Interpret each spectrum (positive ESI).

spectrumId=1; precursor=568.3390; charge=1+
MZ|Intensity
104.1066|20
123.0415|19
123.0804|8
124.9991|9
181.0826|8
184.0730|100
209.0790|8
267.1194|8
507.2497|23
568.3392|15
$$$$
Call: LPC 22:6, C30H50NO7P, [M+H]+; lysophosphatidylcholine by its class-specific fragments. Retention 6.8 min.
Assigned peaks: 104.1066 C5H14NO+; 124.9991 C2H6O4P+; 184.0730 C5H15NO4P+; 568.3392 C30H51NO7P+ precursor

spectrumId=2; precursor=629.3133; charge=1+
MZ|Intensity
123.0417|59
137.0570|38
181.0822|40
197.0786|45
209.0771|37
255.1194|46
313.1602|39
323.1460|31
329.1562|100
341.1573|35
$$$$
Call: Level 4: C23H49F3N4O10P+. Retention 13.0 min.

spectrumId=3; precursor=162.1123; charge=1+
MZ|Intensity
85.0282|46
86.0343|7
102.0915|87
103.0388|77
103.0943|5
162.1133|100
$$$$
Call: Composition C7H16NO3+; not identified further. Retention 0.2 min.
Assigned peaks: 85.0282 C4H5O2+ (C3H11NO lost); 102.0915 C5H12NO+ (C2H4O2 lost); 103.0388 C4H7O3+ (C3H9N lost); 162.1133 C7H16NO3+ precursor

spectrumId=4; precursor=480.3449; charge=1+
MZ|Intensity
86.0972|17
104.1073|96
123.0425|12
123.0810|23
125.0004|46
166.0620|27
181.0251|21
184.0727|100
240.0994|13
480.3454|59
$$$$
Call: Likely formula C24H50NO6P ([M+H]+, ion C24H51NO6P+). Likely class: Glycerophospholipids. Retention 7.2 min.
Assigned peaks: 86.0972 C5H12N+; 104.1073 C5H14NO+; 125.0004 C2H6O4P+; 166.0620 C5H13NO3P+; 181.0251 C5H10O5P+; 184.0727 C5H15NO4P+; 240.0994 C8H19NO5P+; 480.3454 C24H51NO6P+ precursor

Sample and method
Study organism: Homo sapiens
Instrument: maXis
Method: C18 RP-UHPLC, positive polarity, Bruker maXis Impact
Extract: ethanol
Study: CIAO C18-LC-MS/MS Positive Polarity
Repository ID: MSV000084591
